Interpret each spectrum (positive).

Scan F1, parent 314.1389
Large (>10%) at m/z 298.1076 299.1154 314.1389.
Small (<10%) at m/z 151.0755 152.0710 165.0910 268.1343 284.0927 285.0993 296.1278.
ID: Ion C18H20NO4+, likely [M+H]+ of C18H19NO4; structure open.
Peak formulas, by exact mass: 314.1389 C18H20NO4+ (precursor); 299.1154 C17H17NO4+•; 298.1076 C17H16NO4+ (loss of CH4); 152.0710 C8H10NO2+; 151.0755 C9H11O2+

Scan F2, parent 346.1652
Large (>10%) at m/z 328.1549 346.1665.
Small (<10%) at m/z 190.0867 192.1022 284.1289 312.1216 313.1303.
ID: Ion C19H24NO5+, likely [M+H]+ of C19H23NO5; structure open. Class: Isoquinolines and derivatives.
Chance of each structure for C19H23NO5 [M+H]+: COc1ccc(C(O)C2c3cc(O)c(OC)cc3CCN2C)cc1O (in silico) 11%; other 89%
Peak formulas, by exact mass: 346.1665 C19H24NO5+ (precursor); 328.1549 C19H22NO4+ (loss of H2O)

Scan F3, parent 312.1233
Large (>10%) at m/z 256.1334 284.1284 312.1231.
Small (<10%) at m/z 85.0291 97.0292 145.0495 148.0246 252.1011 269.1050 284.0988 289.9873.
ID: The ion is C18H18NO4+.
Peak formulas, by exact mass: 312.1231 C18H18NO4+ (precursor); 284.1284 C17H18NO3+ (loss of CO); 256.1334 C16H18NO2+ (loss of C2O2); 145.0495 C6H9O4+; 97.0292 C5H5O2+; 85.0291 C4H5O2+

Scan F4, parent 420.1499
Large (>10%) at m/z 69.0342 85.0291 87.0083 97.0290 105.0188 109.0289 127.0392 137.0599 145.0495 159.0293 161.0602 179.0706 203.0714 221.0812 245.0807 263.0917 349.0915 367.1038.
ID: The ion is C17H26NO11+.
Peak formulas, by exact mass: 367.1038 C17H19O9+ (loss of 2 H2O + NH3); 263.0917 C14H15O5+; 245.0807 C14H13O4+; 221.0812 C12H13O4+; 203.0714 C12H11O3+; 179.0706 C10H11O3+; 161.0602 C10H9O2+; 159.0293 C6H7O5+; 145.0495 C6H9O4+; 137.0599 C8H9O2+; 127.0392 C6H7O3+; 109.0289 C6H5O2+; 105.0188 C3H5O4+; 97.0290 C5H5O2+; 87.0083 C3H3O3+; 85.0291 C4H5O2+; 69.0342 C4H5O+

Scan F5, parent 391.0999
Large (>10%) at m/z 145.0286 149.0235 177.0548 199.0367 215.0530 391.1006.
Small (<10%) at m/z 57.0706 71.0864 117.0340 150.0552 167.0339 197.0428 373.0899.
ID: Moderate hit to 3-O-Feruloylquinic acid, COc1cc(C=CC(=O)OC2CC(O)(C(=O)O)CC(O)C2O)ccc1O; C17H20O9 as [M+Na]+. The formula is firmer than the structure.
Peak formulas, by exact mass: 391.1006 C17H20NaO9+ (precursor); 373.0899 C17H18NaO8+ (loss of H2O); 215.0530 C7H12NaO6+; 199.0367 C10H8NaO3+; 197.0428 C7H10NaO5+; 177.0548 C10H9O3+; 149.0235 C8H5O3+; 145.0286 C9H5O2+; 71.0864 C5H11+; 57.0706 C4H9+

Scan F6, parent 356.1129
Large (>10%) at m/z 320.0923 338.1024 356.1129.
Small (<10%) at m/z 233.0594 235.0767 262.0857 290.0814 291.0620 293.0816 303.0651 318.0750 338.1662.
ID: Ion C19H18NO6+, likely [M+H]+ of C19H17NO6; structure open.
Chance of each structure for C19H17NO6 [M+H]+: OC1c2ccc3c(c2C(O)C12NCCc1cc4c(cc12)OCO4)OCO3 (in silico) 16%; other 84%
Peak formulas, by exact mass: 356.1129 C19H18NO6+ (precursor); 338.1024 C19H16NO5+ (loss of H2O); 320.0923 C19H14NO4+ (loss of 2 H2O); 303.0651 C19H11O4+ (loss of 2 H2O + NH3); 290.0814 C18H12NO3+ (loss of CH6O3)

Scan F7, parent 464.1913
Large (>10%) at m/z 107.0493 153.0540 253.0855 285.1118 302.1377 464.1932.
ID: The ion is C23H30NO9+.
Peak formulas, by exact mass: 464.1932 C23H30NO9+ (precursor); 285.1118 C17H17O4+; 253.0855 C16H13O3+; 153.0540 C8H9O3+; 107.0493 C7H7O+

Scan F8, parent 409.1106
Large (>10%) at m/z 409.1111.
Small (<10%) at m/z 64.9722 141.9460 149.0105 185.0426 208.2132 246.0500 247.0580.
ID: Ion C17H22NaO10+, likely [M+Na]+ of C17H22O10; structure open.
Chance of each structure for C17H22O10 [M+Na]+: Sinapic acid O-glucoside, COc1cc(C=CC(=O)O)cc(OC)c1OC1OC(CO)C(O)C(O)C1O 48%; Sinapoylhexoside, COc1cc(C=CC(=O)OC2OC(CO)C(O)C(O)C2O)cc(OC)c1O 3%; other 49%
Peak formulas, by exact mass: 409.1111 C17H22NaO10+ (precursor); 247.0580 C11H12NaO5+; 246.0500 C11H11NaO5+•; 185.0426 C6H10NaO5+

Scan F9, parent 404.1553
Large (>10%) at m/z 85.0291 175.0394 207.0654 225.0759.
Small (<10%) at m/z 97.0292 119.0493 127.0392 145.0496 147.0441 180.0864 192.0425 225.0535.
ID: Ion C17H26NO10+, likely [M+NH4]+ of C17H22O10; structure open.
Chance of each structure for C17H22O10 [M+NH4]+: Sinapic acid O-glucoside, COc1cc(C=CC(=O)O)cc(OC)c1OC1OC(CO)C(O)C(O)C1O 44%; Sinapoylhexoside, COc1cc(C=CC(=O)OC2OC(CO)C(O)C(O)C2O)cc(OC)c1O 40%; other 16%
Peak formulas, by exact mass: 225.0759 C11H13O5+; 207.0654 C11H11O4+; 180.0864 C6H14NO5+; 175.0394 C10H7O3+; 147.0441 C9H7O2+; 119.0493 C8H7O+; 85.0291 C4H5O2+

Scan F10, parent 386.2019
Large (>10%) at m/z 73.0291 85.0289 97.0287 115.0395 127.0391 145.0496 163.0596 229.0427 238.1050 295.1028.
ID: The ion is C15H32NO10+.
Peak formulas, by exact mass: 163.0596 C6H11O5+; 145.0496 C6H9O4+; 127.0391 C6H7O3+; 115.0395 C5H7O3+; 97.0287 C5H5O2+; 85.0289 C4H5O2+; 73.0291 C3H5O2+

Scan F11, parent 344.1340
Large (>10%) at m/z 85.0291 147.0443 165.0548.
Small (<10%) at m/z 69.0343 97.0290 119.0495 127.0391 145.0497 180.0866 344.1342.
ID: Ion C15H22NO8+, likely [M+NH4]+ of C15H18O8; structure open.
Chance of each structure for C15H18O8 [M+NH4]+: O=C(O)C=Cc1ccc(OC2OC(CO)C(O)C(O)C2O)cc1 30%; Coumaroyl Hexoside, O=C(C=Cc1ccc(O)cc1)OC1OC(CO)C(O)C(O)C1O 8%; O=C(O)C=Cc1ccccc1OC1OC(CO)C(O)C(O)C1O 5%; other 57%
Peak formulas, by exact mass: 344.1342 C15H22NO8+ (precursor); 165.0548 C9H9O3+; 147.0443 C9H7O2+; 85.0291 C4H5O2+

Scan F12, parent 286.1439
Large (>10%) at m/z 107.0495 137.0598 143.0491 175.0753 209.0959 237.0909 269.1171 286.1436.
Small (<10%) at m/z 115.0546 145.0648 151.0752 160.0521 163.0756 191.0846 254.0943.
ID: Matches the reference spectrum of Coclaurine. Formula C17H19NO3, ion [M+H]+, structure c1cc(O)ccc1CC1NCCc2cc(OC)c(O)cc21. Stereochemistry is not determined.
Peak formulas, by exact mass: 286.1436 C17H20NO3+ (precursor); 269.1171 C17H17O3+ (loss of NH3); 237.0909 C16H13O2+ (loss of CH7NO); 209.0959 C15H13O+ (loss of C2H7NO2); 175.0753 C11H11O2+; 163.0756 C10H11O2+; 151.0752 C9H11O2+; 145.0648 C10H9O+; 143.0491 C10H7O+; 137.0598 C8H9O2+; 115.0546 C9H7+; 107.0495 C7H7O+ hydroxybenzyl
